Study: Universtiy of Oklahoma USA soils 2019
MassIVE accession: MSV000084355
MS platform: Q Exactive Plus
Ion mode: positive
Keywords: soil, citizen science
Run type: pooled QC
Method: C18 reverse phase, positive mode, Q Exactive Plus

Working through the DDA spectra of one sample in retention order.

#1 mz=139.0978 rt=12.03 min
(139.0977 1.00) = precursor; (122.0715 0.33) = C6H8N3+ (loss of NH3); (121.0760 0.15); (112.0871 0.09) = C5H10N3+ (loss of HCN); (98.0716 0.14) = C4H8N3+ (loss of C2H3N); (98.0605 0.10); (97.0764 0.27) = C5H9N2+ (loss of CH2N2); (96.0809 0.13); (81.0452 0.08) = C4H5N2+ (loss of C2H6N2); (72.0814 0.08) = C4H10N+ (loss of C2HN3); (70.0657 0.12) = C4H8N+ (loss of C2H3N3); (69.0451 0.09) = C3H5N2+ (loss of C3H6N2); (57.0454 0.17) = C2H5N2+ (loss of C4H6N2); (56.0502 0.16) = C3H6N+ (loss of C3H5N3)
Result: Ion formula C6H11N4+; adduct and structure open. Estimated probability 1.00.

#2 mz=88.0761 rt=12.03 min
(88.0761 1.00) = precursor; (71.0690 0.09); (71.0499 0.04) = C4H7O+ (loss of NH3); (71.0132 0.03); (70.0657 0.47) = C4H8N+ (loss of H2O); (60.0814 0.07) = C3H10N+ (loss of CO); (60.0451 0.06) = C2H6NO+ (loss of C2H4); (58.0658 0.10) = C3H8N+ (loss of CH2O)
Result: Ion formula C4H10NO+; adduct and structure open. Estimated probability 0.91.

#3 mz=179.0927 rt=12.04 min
(179.0927 0.47) = precursor; (162.1023 0.13); (155.9745 0.18); (138.1022 0.22); (137.0820 1.00) = C6H9N4+ (loss of C2H2O); (136.0871 0.20) = C7H10N3+ (loss of HNCO); (122.0723 0.19) = C6H8N3+ (loss of C2H3NO); (120.0552 0.11) = C6H6N3+ (loss of C2H5NO); (97.0765 0.15) = C5H9N2+ (loss of C3H2N2O); (97.0399 0.15) = C4H5N2O+ (loss of C4H6N2); (96.0558 0.11) = C4H6N3+ (loss of C4H5NO); (95.0607 0.40) = C5H7N2+ (loss of C3H4N2O); (68.0500 0.17) = C4H6N+ (loss of C4H5N3O); (56.0138 0.22) = C2H2NO+ (loss of C6H9N3)
Result: Ion formula C8H11N4O+; adduct and structure open. Estimated probability 0.98.

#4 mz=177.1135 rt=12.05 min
(177.1132 1.00) = precursor; (160.0863 0.05); (150.1022 0.13) = C8H12N3+ (loss of HCN); (137.0946 0.11) = C7H11N3+•; (136.0869 0.28) = C7H10N3+ (loss of C2H3N); (135.0912 0.02) = C8H11N2+ (loss of CH2N2); (135.0660 0.07) = C6H7N4+ (loss of C3H6); (134.0710 0.04) = C7H8N3+ (loss of C2H5N); (122.0716 0.04) = C6H8N3+ (loss of C3H5N); (109.0763 0.07) = C6H9N2+ (loss of C3H4N2); (95.0606 0.10) = C5H7N2+ (loss of C4H6N2); (83.0607 0.02) = C4H7N2+ (loss of C5H6N2); (68.0500 0.03) = C4H6N+ (loss of C5H7N3); (54.0344 0.02) = C3H4N+ (loss of C6H9N3)
Result: Ion formula C9H13N4+; adduct and structure open. Estimated probability 1.00.

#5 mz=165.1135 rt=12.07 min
(165.1134 0.96) = precursor; (148.0867 0.64) = C8H10N3+ (loss of NH3); (124.0869 0.23) = C6H10N3+ (loss of C2H3N); (107.0605 0.23) = C6H7N2+ (loss of C2H6N2); (83.0608 1.00) = C4H7N2+ (loss of C4H6N2); (66.0344 0.13) = C4H4N+ (loss of C4H9N3); (59.0610 0.14) = C2H7N2+ (loss of C6H6N2)
Result: Ion formula C8H13N4+; adduct and structure open. Estimated probability 1.00.

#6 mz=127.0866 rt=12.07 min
(127.0868 0.95) = precursor; (110.0604 0.10) = C6H8NO+ (loss of NH3); (109.0761 0.23) = C6H9N2+ (loss of H2O); (99.0921 0.11) = C5H11N2+ (loss of CO); (87.0682 0.12); (86.0798 0.06); (86.0604 0.17) = C4H8NO+ (loss of C2H3N); (86.0354 0.09); (85.0764 0.36) = C4H9N2+ (loss of C2H2O); (69.0341 0.41) = C4H5O+ (loss of C2H6N2); (68.0500 0.12) = C4H6N+ (loss of C2H5NO); (60.0449 0.05) = C2H6NO+ (loss of C4H5N); (59.0610 1.00) = C2H7N2+ (loss of C4H4O); (58.0658 0.21) = C3H8N+ (loss of C3H3NO)
Result: C6H11N2O+; most likely C6H10N2O as [M+H]+. No structure assigned. Estimated probability 0.90.
Ranked candidates for C6H10N2O [M+H]+: 8% CC=CC(=O)NC(C)=N (in silico); 6% 2,6-dimethyl-4,5-dihydropyrimidin-4-ol, CC1=NC(C)=NC(O)C1; 5% 2-methyl-1,4,5,6-tetrahydro-1,3-diazepin-7-one, CC1=NCCCC(=O)N1; 5% N-(methyliminomethyl)but-2-enamide, CC=CC(=O)NC=NC; 76% something else

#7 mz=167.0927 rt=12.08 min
(167.0905 0.49); (150.0658 0.19) = C7H8N3O+ (loss of NH3); (149.0820 0.07) = C7H9N4+ (loss of H2O); (126.0857 0.14); (126.0769 0.22); (126.0660 0.20) = C5H8N3O+ (loss of C2H3N); (125.1070 0.17); (125.0904 0.44); (125.0819 1.00) = C5H9N4+ (loss of C2H2O); (125.0712 0.13) = C6H9N2O+ (loss of CH2N2); (124.0870 0.49) = C6H10N3+ (loss of HNCO); (85.0400 0.09) = C3H5N2O+ (loss of C4H6N2); (84.9602 0.39); (67.0296 0.07) = C3H3N2+ (loss of C4H8N2O)
Result: C7H11N4O+; most likely C7H10N4O as [M+H]+. No structure assigned. Estimated probability 0.95.
Ranked candidates for C7H10N4O [M+H]+: 9% CC(=O)Nc1nc(C)nc(C)n1 (in silico); 7% N-(2-amino-6-methylpyrimidin-4-yl)acetamide, CC(=O)Nc1cc(C)nc(N)n1; 84% something else

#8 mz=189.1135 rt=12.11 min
(189.1134 1.00) = precursor; (172.0868 0.12) = C10H10N3+ (loss of NH3); (165.9622 0.04); (148.0867 0.40) = C8H10N3+ (loss of C2H3N); (144.9884 0.05); (143.9807 0.08); (136.9599 0.06); (121.9727 0.14); (120.9649 0.23); (119.9570 0.09); (118.9492 0.12); (107.0605 0.30) = C6H7N2+ (loss of C4H6N2); (102.9544 0.05); (66.0344 0.09) = C4H4N+ (loss of C6H9N3)
Result: Ion formula C10H13N4+; adduct and structure open. Estimated probability 0.98.

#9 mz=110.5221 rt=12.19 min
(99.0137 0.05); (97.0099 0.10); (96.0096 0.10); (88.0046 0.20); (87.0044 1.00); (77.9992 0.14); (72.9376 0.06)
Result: No annotation.

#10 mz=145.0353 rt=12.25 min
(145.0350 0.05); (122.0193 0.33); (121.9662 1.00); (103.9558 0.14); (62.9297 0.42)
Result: Not annotated.

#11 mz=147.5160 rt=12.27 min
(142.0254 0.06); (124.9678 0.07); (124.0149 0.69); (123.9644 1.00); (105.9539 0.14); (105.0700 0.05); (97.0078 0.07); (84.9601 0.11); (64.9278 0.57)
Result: No confident match or formula.

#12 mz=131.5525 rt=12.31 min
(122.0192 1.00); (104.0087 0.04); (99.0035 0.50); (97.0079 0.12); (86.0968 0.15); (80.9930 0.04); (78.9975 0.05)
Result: Not annotated.
